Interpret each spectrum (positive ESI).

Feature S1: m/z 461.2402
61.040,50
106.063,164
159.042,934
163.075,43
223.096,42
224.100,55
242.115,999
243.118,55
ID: Not annotated. Eluted at 2.3 min.

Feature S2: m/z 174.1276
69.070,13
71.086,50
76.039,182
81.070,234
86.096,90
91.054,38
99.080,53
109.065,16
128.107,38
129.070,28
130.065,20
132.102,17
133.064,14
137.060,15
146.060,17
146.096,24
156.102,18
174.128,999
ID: The ion is C12H16N+. Eluted at 2.3 min.
Annotated peaks: m/z 174.128 C12H16N+ (precursor) | m/z 146.096 C10H12N+ loss of C2H4 | m/z 130.065 C9H8N+ loss of C3H8 | m/z 129.070 C10H9+ loss of C2H7N | m/z 91.054 C7H7+ loss of C5H9N | m/z 86.096 C5H12N+ loss of C7H4 | m/z 81.070 C6H9+ loss of C6H7N | m/z 71.086 C5H11+ | m/z 69.070 C5H9+

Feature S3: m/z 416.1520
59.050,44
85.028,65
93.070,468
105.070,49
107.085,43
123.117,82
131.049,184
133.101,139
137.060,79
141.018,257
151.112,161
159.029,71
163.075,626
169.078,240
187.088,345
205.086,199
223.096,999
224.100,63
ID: The ion is C16H27NNaO10+. Another ion of the same compound would help confirm this. Eluted at 2.3 min.
Annotated peaks: m/z 223.096 C12H15O4+ | m/z 205.086 C12H13O3+ | m/z 163.075 C10H11O2+ | m/z 159.029 C6H7O5+ | m/z 151.112 C10H15O+ | m/z 141.018 C6H5O4+ | m/z 137.060 C8H9O2+ | m/z 133.101 C10H13+ | m/z 131.049 C9H7O+ | m/z 123.117 C9H15+ | m/z 107.085 C8H11+ | m/z 105.070 C8H9+ | m/z 93.070 C7H9+ | m/z 85.028 C4H5O2+ | m/z 59.050 C3H7O+

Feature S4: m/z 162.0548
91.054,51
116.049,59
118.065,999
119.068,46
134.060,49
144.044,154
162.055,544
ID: C9H7NO2, seen as [M+H]+. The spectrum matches Indole-3-carboxylic acid, O=C(O)c1c[nH]c2ccccc12 (MSI level 2). Compound class: Organoheterocyclic compounds / Indoles and derivatives. Eluted at 2.4 min.
Annotated peaks: m/z 162.055 C9H8NO2+ (precursor) | m/z 144.044 C9H6NO+ loss of H2O | m/z 134.060 C8H8NO+ loss of CO | m/z 118.065 C8H8N+ loss of CO2 | m/z 116.049 C8H6N+ loss of CH2O2 | m/z 91.054 C7H7+ loss of C2HNO2

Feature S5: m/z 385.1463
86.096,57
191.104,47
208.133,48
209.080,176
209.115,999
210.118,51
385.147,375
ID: C16H26NaO9+; most likely C16H26O9 as [M+Na]+. No structure assigned. Eluted at 2.4 min.
Annotated peaks: m/z 385.147 C16H26NaO9+ (precursor) | m/z 209.115 C10H18NaO3+ | m/z 209.080 C11H13O4+ | m/z 191.104 C10H16NaO2+

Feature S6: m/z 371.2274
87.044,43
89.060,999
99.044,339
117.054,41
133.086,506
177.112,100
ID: The ion is C16H35O9+. Likely class: Organooxygen compounds. Eluted at 2.4 min.
Annotated peaks: m/z 177.112 C8H17O4+ | m/z 133.086 C6H13O3+ | m/z 117.054 C5H9O3+ | m/z 99.044 C5H7O2+ | m/z 89.060 C4H9O2+ | m/z 87.044 C4H7O2+

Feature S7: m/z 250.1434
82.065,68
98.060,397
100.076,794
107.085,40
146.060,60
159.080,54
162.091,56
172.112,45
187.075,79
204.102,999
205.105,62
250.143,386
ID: The ion is C14H20NO3+. Eluted at 2.4 min.
Annotated peaks: m/z 250.143 C14H20NO3+ (precursor) | m/z 204.102 C12H14NO2+ loss of C2H6O | m/z 187.075 C12H11O2+ loss of C2H9NO | m/z 172.112 C12H14N+ loss of C2H6O3 | m/z 162.091 C10H12NO+ loss of C4H8O2 | m/z 159.080 C11H11O+ loss of C3H9NO2 | m/z 146.060 C9H8NO+ | m/z 107.085 C8H11+ | m/z 100.076 C5H10NO+ | m/z 98.060 C5H8NO+ | m/z 82.065 C5H8N+

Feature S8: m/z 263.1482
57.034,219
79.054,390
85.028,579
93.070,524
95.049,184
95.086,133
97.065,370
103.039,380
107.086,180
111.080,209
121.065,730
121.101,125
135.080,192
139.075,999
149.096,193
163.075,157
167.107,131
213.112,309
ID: C12H23O6+; most likely C12H22O6 as [M+H]+. No structure assigned. Eluted at 2.5 min.
Annotated peaks: m/z 213.112 C11H17O4+ loss of CH6O2 | m/z 167.107 C10H15O2+ loss of C2H8O4 | m/z 163.075 C10H11O2+ | m/z 149.096 C10H13O+ | m/z 139.075 C8H11O2+ | m/z 135.080 C9H11O+ | m/z 121.101 C9H13+ | m/z 121.065 C8H9O+ | m/z 111.080 C7H11O+ | m/z 107.086 C8H11+ | m/z 103.039 C4H7O3+ | m/z 97.065 C6H9O+ | m/z 95.086 C7H11+ | m/z 95.049 C6H7O+ | m/z 93.070 C7H9+ | m/z 85.028 C4H5O2+ | m/z 79.054 C6H7+ | m/z 57.034 C3H5O+

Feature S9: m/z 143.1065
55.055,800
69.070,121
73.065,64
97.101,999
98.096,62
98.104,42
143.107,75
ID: C8H15O2+; most likely C8H14O2 as [M+H]+. No structure assigned. Eluted at 2.5 min.
Annotated peaks: m/z 143.107 C8H15O2+ (precursor) | m/z 97.101 C7H13+ loss of CH2O2 | m/z 73.065 C4H9O+ loss of C4H6O | m/z 69.070 C5H9+ loss of C3H6O2 | m/z 55.055 C4H7+ loss of C4H8O2
Possible structures for C8H14O2 [M+H]+ (probability): 13% CCCC1CCCC(=O)O1 | 13% gamma-Octanolactone, CCCCC1CCC(=O)O1 | 3% 6,6-dimethyloxepan-2-one, CC1(C)CCCC(=O)OC1 | 71% none of these

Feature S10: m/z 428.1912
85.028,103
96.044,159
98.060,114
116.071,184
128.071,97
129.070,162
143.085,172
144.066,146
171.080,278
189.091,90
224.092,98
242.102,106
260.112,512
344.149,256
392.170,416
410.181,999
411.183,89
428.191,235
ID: Tentative composition C20H30NO9+. Eluted at 2.5 min.
Annotated peaks: m/z 428.191 C20H30NO9+ (precursor) | m/z 410.181 C20H28NO8+ loss of H2O | m/z 392.170 C20H26NO7+ loss of 2 H2O | m/z 344.149 C19H22NO5+ loss of CH8O4 | m/z 260.112 C11H18NO6+ | m/z 242.102 C11H16NO5+ | m/z 224.092 C11H14NO4+ | m/z 189.091 C12H13O2+ | m/z 171.080 C12H11O+ | m/z 144.066 C6H10NO3+ | m/z 143.085 C11H11+ | m/z 129.070 C10H9+ | m/z 128.071 C6H10NO2+ | m/z 116.071 C5H10NO2+ | m/z 98.060 C5H8NO+ | m/z 96.044 C5H6NO+ | m/z 85.028 C4H5O2+

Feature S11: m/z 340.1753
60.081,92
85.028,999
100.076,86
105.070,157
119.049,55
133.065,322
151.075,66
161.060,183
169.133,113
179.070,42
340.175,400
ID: The ion is C17H26NO6+. Likely class: Fatty Acyls. Eluted at 2.5 min.
Annotated peaks: m/z 340.175 C17H26NO6+ (precursor) | m/z 179.070 C10H11O3+ | m/z 161.060 C10H9O2+ | m/z 151.075 C9H11O2+ | m/z 133.065 C9H9O+ | m/z 119.049 C8H7O+ | m/z 105.070 C8H9+ | m/z 100.076 C5H10NO+ | m/z 85.028 C4H5O2+ | m/z 60.081 C3H10N+

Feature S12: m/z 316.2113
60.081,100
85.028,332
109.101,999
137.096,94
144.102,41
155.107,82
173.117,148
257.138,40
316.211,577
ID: The ion is C16H30NO5+. Likely class: Fatty Acyls. Eluted at 2.5 min.
Annotated peaks: m/z 316.211 C16H30NO5+ (precursor) | m/z 257.138 C13H21O5+ loss of C3H9N | m/z 173.117 C9H17O3+ | m/z 155.107 C9H15O2+ | m/z 144.102 C7H14NO2+ | m/z 137.096 C9H13O+ | m/z 109.101 C8H13+ | m/z 85.028 C4H5O2+ | m/z 60.081 C3H10N+

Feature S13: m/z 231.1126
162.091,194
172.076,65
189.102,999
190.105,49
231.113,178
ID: C13H15N2O2+; most likely C13H14N2O2 as [M+H]+. No structure assigned. Eluted at 2.5 min.
Annotated peaks: m/z 231.113 C13H15N2O2+ (precursor) | m/z 189.102 C11H13N2O+ loss of C2H2O | m/z 172.076 C11H10NO+ loss of C2H5NO | m/z 162.091 C10H12NO+ loss of C3H3NO
Possible structures for C13H14N2O2 [M+H]+ (probability): 9% COc1ccc2[nH]c3c(c2c1)CCN3C(C)=O | 4% 1-(7-methoxy-2-methyl-1,3-benzodiazepin-3-yl)ethanone, COc1ccc2c(c1)C=CN(C(C)=O)C(C)=N2 | 87% none of these

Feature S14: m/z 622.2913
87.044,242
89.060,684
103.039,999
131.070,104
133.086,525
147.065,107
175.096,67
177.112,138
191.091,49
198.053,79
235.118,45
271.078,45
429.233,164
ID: C24H48NO17+; most likely C24H44O17 as [M+NH4]+. No structure assigned. Likely class: Organooxygen compounds. Eluted at 2.5 min.
Annotated peaks: m/z 429.233 C18H37O11+ | m/z 235.118 C10H19O6+ | m/z 191.091 C8H15O5+ | m/z 177.112 C8H17O4+ | m/z 175.096 C8H15O4+ | m/z 147.065 C6H11O4+ | m/z 133.086 C6H13O3+ | m/z 131.070 C6H11O3+ | m/z 103.039 C4H7O3+ | m/z 89.060 C4H9O2+ | m/z 87.044 C4H7O2+
Possible structures for C24H44O17 [M+NH4]+ (probability): 14% O=C(COCCOCCOCCOCCOCCOCCOCCOCCO)OC1OC(C(=O)O)C(O)C(O)C1O (in silico) | 86% none of these

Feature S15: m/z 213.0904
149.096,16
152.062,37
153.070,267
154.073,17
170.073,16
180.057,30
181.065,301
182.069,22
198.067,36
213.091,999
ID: The ion is C14H13O2+. Eluted at 2.6 min.
Annotated peaks: m/z 213.091 C14H13O2+ (precursor) | m/z 198.067 C13H10O2+• | m/z 181.065 C13H9O+ loss of CH4O | m/z 153.070 C12H9+ loss of C2H4O2 | m/z 152.062 C12H8+•

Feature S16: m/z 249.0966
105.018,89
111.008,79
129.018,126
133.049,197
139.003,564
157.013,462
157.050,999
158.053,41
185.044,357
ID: C10H17O7+; most likely C10H16O7 as [M+H]+. No structure assigned. Likely class: Carboxylic acids and derivatives. Eluted at 2.6 min.
Annotated peaks: m/z 185.044 C8H9O5+ loss of C2H8O2 | m/z 157.050 C7H9O4+ loss of C3H8O3 | m/z 133.049 C5H9O4+ | m/z 129.018 C5H5O4+ | m/z 111.008 C5H3O3+ | m/z 105.018 C3H5O4+
Possible structures for C10H16O7 [M+H]+ (probability): 30% 5-ethoxy-3-ethoxycarbonyl-3-hydroxy-5-oxopentanoic acid, CCOC(=O)CC(O)(CC(=O)O)C(=O)OCC | 29% CCOC(=O)CC(O)(CC(=O)OCC)C(=O)O | 5% 2-ethoxy-2-(2-ethoxy-2-oxoethyl)butanedioic acid, CCOC(=O)CC(CC(=O)O)(OCC)C(=O)O | 36% none of these

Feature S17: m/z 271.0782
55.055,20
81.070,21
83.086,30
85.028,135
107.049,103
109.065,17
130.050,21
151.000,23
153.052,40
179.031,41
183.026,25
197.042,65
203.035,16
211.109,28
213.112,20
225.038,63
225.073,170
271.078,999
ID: C10H16NaO7+; most likely C10H16O7 as [M+Na]+. No structure assigned. Eluted at 2.6 min.
Annotated peaks: m/z 271.078 C10H16NaO7+ (precursor) | m/z 225.073 C9H14NaO5+ loss of CH2O2 | m/z 197.042 C7H10NaO5+ loss of C3H6O2 | m/z 183.026 C6H8NaO5+ loss of C4H8O2 | m/z 179.031 C7H8NaO4+ loss of C3H8O3 | m/z 153.052 C6H10NaO3+ | m/z 151.000 C5H4NaO4+ | m/z 109.065 C7H9O+ | m/z 107.049 C7H7O+ | m/z 85.028 C4H5O2+ | m/z 83.086 C6H11+ | m/z 81.070 C6H9+ | m/z 55.055 C4H7+
Possible structures for C10H16O7 [M+Na]+ (probability): 26% CCOC(=O)CC(O)(CC(=O)OCC)C(=O)O | 12% 5-ethoxy-3-ethoxycarbonyl-3-hydroxy-5-oxopentanoic acid, CCOC(=O)CC(O)(CC(=O)O)C(=O)OCC | 62% none of these

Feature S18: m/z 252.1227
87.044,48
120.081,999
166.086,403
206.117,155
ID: C13H18NO4+; most likely C13H17NO4 as [M+H]+. No structure assigned. Likely class: Carboxylic acids and derivatives. Eluted at 2.6 min.
Annotated peaks: m/z 206.117 C12H16NO2+ loss of CH2O2 | m/z 166.086 C9H12NO2+ loss of C4H6O2 | m/z 120.081 C8H10N+ | m/z 87.044 C4H7O2+

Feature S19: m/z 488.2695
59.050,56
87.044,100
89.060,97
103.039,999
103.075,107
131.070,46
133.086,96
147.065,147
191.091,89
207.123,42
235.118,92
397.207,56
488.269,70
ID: C20H42NO12+; most likely C20H38O12 as [M+NH4]+. No structure assigned. Likely class: Carboxylic acids and derivatives. Eluted at 2.6 min.
Annotated peaks: m/z 488.269 C20H42NO12+ (precursor) | m/z 397.207 C17H33O10+ loss of C3H9NO2 | m/z 235.118 C10H19O6+ | m/z 207.123 C9H19O5+ | m/z 191.091 C8H15O5+ | m/z 147.065 C6H11O4+ | m/z 133.086 C6H13O3+ | m/z 131.070 C6H11O3+ | m/z 103.075 C5H11O2+ | m/z 103.039 C4H7O3+ | m/z 89.060 C4H9O2+ | m/z 87.044 C4H7O2+ | m/z 59.050 C3H7O+
Possible structures for C20H38O12 [M+NH4]+ (probability): 15% CCOC(=O)COCCOCCOCCOCCOCCOCCOCCOCC(=O)O (in silico) | 13% COC(=O)CCOCCOCCOCCOCCOCCOCCOCCOCC(=O)O | 4% COC(=O)COCCOCCOCCOCCOCCOCCOCCOCC(=O)OC | 3% CC(=O)OCCOCCOCCOCCOCCOCCOCCOCCOCC(=O)O | 65% none of these

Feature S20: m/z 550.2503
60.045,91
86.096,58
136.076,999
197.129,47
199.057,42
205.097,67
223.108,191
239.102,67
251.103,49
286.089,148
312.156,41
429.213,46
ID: C25H36N5O9+; most likely C25H35N5O9 as [M+H]+. No structure assigned. Likely class: Polypeptides. Eluted at 2.7 min.
Annotated peaks: m/z 312.156 C14H22N3O5+ | m/z 286.089 C7H16N3O9+ | m/z 251.103 C12H15N2O4+ | m/z 239.102 C11H15N2O4+ | m/z 223.108 C11H15N2O3+ | m/z 205.097 C11H13N2O2+ | m/z 197.129 C10H17N2O2+ | m/z 136.076 C8H10NO+ | m/z 86.096 C5H12N+ | m/z 60.045 C2H6NO+
Possible structures for C25H35N5O9 [M+H]+ (probability): 12% CC(C)CC(NC(=O)C1CCC(=O)N1)C(=O)NC(CO)C(=O)NC(Cc1ccc(O)cc1)C(=O)NCC(=O)O (in silico) | 4% CCC(C)C(NC(=O)C1CCC(=O)N1)C(=O)NC(CO)C(=O)NC(Cc1ccc(O)cc1)C(=O)NCC(=O)O (in silico) | 84% none of these

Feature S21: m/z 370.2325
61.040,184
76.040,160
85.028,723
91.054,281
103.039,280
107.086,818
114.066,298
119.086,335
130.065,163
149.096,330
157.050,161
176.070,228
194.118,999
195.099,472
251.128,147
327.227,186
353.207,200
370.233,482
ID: Level 4: C18H31N3O5 | [M+H]+. Eluted at 2.7 min.
Annotated peaks: m/z 370.233 C18H32N3O5+ (precursor) | m/z 353.207 C18H29N2O5+ loss of NH3 | m/z 327.227 C17H31N2O4+ loss of HNCO | m/z 251.128 C14H19O4+ | m/z 195.099 C9H13N3O2+• | m/z 194.118 C11H16NO2+ | m/z 176.070 C10H10NO2+ | m/z 157.050 C7H9O4+ | m/z 149.096 C10H13O+ | m/z 130.065 C9H8N+ | m/z 119.086 C9H11+ | m/z 114.066 C4H8N3O+ | m/z 107.086 C8H11+ | m/z 103.039 C4H7O3+ | m/z 91.054 C7H7+ | m/z 85.028 C4H5O2+ | m/z 76.040 C2H6NO2+

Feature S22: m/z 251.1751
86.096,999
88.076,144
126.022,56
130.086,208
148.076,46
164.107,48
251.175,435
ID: Putatively Lidocaine-N-Oxide (C14H22N2O2, [M+H]+): CC[N+]([O-])(CC)CC(=O)Nc1c(C)cccc1C. Class: Organic acids and derivatives > Carboxylic acids and derivatives. Eluted at 2.8 min.
Annotated peaks: m/z 251.175 C14H23N2O2+ (precursor) | m/z 164.107 C10H14NO+ (piece *CC(=O)Nc1c(C)cccc1C) | m/z 148.076 C9H10NO+ (piece *C(=O)Nc1c(C)cccc1C) | m/z 130.086 C6H12NO2+ (piece *C(=O)C[N+]([O-])(CC)CC) | m/z 88.076 C4H10NO+ (piece *[N+]([O-])(CC)CC) | m/z 86.096 C5H12N+

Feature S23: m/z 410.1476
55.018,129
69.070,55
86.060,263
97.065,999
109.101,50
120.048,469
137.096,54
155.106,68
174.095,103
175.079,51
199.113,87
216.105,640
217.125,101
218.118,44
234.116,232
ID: C16H28NO9S+; most likely C16H27NO9S as [M+H]+. No structure assigned. Likely class: Fatty Acyls. Eluted at 2.8 min.
Annotated peaks: m/z 234.116 C10H20NO3S+ | m/z 218.118 C13H16NO2+ | m/z 217.125 C11H21O2S+ | m/z 216.105 C10H18NO2S+ | m/z 175.079 C8H15O2S+ | m/z 174.095 C8H16NOS+ | m/z 155.106 C9H15O2+ | m/z 137.096 C9H13O+ | m/z 120.048 C4H10NOS+ | m/z 109.101 C8H13+ | m/z 97.065 C6H9O+ | m/z 86.060 C4H8NO+ | m/z 69.070 C5H9+ | m/z 55.018 C3H3O+

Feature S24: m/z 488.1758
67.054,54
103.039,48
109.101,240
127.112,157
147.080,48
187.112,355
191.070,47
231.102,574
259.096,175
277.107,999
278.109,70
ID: C21H30NO12+; most likely C21H26O12 as [M+NH4]+. No structure assigned. Eluted at 2.8 min.
Annotated peaks: m/z 277.107 C15H17O5+ | m/z 259.096 C15H15O4+ | m/z 231.102 C14H15O3+ | m/z 191.070 C11H11O3+ | m/z 187.112 C13H15O+ | m/z 147.080 C10H11O+ | m/z 127.112 C8H15O+ | m/z 109.101 C8H13+ | m/z 103.039 C4H7O3+ | m/z 67.054 C5H7+

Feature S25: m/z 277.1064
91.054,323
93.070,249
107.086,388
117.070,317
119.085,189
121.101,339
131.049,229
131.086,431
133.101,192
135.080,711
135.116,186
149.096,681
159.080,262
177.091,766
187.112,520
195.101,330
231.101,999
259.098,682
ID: The ion is C15H17O5+. Possibly an in-source product of S24. Eluted at 2.8 min.
Annotated peaks: m/z 231.101 C14H15O3+ loss of CH2O2 | m/z 195.101 C11H15O3+ loss of C4H2O2 | m/z 187.112 C13H15O+ loss of C2H2O4 | m/z 177.091 C11H13O2+ | m/z 159.080 C11H11O+ | m/z 149.096 C10H13O+ | m/z 135.080 C9H11O+ | m/z 133.101 C10H13+ | m/z 131.086 C10H11+ | m/z 131.049 C9H7O+ | m/z 121.101 C9H13+ | m/z 119.085 C9H11+ | m/z 117.070 C9H9+ | m/z 107.086 C8H11+ | m/z 93.070 C7H9+ | m/z 91.054 C7H7+

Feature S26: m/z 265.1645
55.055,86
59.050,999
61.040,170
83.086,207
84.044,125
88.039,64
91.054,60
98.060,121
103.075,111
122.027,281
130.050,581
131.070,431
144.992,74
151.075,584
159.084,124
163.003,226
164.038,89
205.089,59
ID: C12H25O6+; most likely C12H24O6 as [M+H]+. No structure assigned. Eluted at 2.9 min.
Annotated peaks: m/z 151.075 C9H11O2+ | m/z 131.070 C6H11O3+ | m/z 103.075 C5H11O2+ | m/z 91.054 C7H7+ | m/z 83.086 C6H11+ | m/z 59.050 C3H7O+ | m/z 55.055 C4H7+
Possible structures for C12H24O6 [M+H]+ (probability): 9% 2-[2-(2-hydroxypropoxy)propoxy]propyl 2-hydroxypropanoate, CC(O)COC(C)COC(C)COC(=O)C(C)O | 9% CC(O)COC(C)COC(C)COC(C)C(=O)O (in silico) | 82% none of these

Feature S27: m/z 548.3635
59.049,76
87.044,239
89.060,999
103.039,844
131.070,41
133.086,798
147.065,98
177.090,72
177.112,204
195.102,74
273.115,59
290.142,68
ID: C24H54NO12+; most likely C24H50O12 as [M+NH4]+. No structure assigned. Likely class: Organooxygen compounds. Eluted at 2.9 min.
Annotated peaks: m/z 195.102 C11H15O3+ | m/z 177.112 C8H17O4+ | m/z 177.090 C11H13O2+ | m/z 147.065 C6H11O4+ | m/z 133.086 C6H13O3+ | m/z 131.070 C6H11O3+ | m/z 103.039 C4H7O3+ | m/z 89.060 C4H9O2+ | m/z 87.044 C4H7O2+ | m/z 59.049 C3H7O+

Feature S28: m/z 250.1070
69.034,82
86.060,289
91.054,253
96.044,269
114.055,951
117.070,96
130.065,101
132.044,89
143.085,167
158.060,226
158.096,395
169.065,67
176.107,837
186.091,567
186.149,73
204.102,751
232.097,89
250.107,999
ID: C13H16NO4+; most likely C13H15NO4 as [M+H]+. No structure assigned. Eluted at 2.9 min.
Annotated peaks: m/z 250.107 C13H16NO4+ (precursor) | m/z 232.097 C13H14NO3+ loss of H2O | m/z 204.102 C12H14NO2+ loss of CH2O2 | m/z 186.091 C12H12NO+ loss of CH2O2 + H2O | m/z 176.107 C11H14NO+ loss of C2H2O3 | m/z 169.065 C12H9O+ loss of CH7NO3 | m/z 158.096 C11H12N+ loss of C2H4O4 | m/z 158.060 C10H8NO+ loss of C3H8O3 | m/z 143.085 C11H11+ | m/z 132.044 C8H6NO+ | m/z 130.065 C9H8N+ | m/z 117.070 C9H9+ | m/z 114.055 C5H8NO2+ | m/z 96.044 C5H6NO+ | m/z 91.054 C7H7+ | m/z 86.060 C4H8NO+ | m/z 69.034 C4H5O+
Possible structures for C13H15NO4 [M+H]+ (probability): 16% 2-(5-hydroxy-6-oxopiperidin-2-yl)-2-phenylacetic acid, O=C1NC(C(C(=O)O)c2ccccc2)CCC1O | 84% none of these

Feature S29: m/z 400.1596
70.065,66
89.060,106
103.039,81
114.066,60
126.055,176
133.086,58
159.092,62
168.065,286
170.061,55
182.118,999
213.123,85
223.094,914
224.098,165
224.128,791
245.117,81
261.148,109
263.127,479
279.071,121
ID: C18H26NO9+; most likely C18H25NO9 as [M+H]+. No structure assigned. Likely class: Organooxygen compounds. Eluted at 2.9 min.
Annotated peaks: m/z 279.071 C10H15O9+ | m/z 263.127 C15H19O4+ | m/z 261.148 C16H21O3+ | m/z 245.117 C15H17O3+ | m/z 224.128 C12H18NO3+ | m/z 182.118 C10H16NO2+ | m/z 170.061 C11H8NO+ | m/z 168.065 C8H10NO3+ | m/z 133.086 C6H13O3+ | m/z 126.055 C6H8NO2+ | m/z 103.039 C4H7O3+ | m/z 89.060 C4H9O2+ | m/z 70.065 C4H8N+

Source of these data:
Sample origin: Homo sapiens
Mass spectrometer: Q Exactive
Study design: Urine metabolomics of children and adolescents comparing healthy participants with those with type 1 diabetes. Untargeted LC-MS/MS profiling of urine samples, with solvent blanks, washes and standard mixes as controls.
Preparation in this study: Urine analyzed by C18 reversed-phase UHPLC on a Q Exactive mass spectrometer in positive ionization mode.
Material: urine
Clinical group: type 1 diabetes
Method: C18 RP-UHPLC positive mode, Q Exactive
Dataset: SEED Grants - - Urine
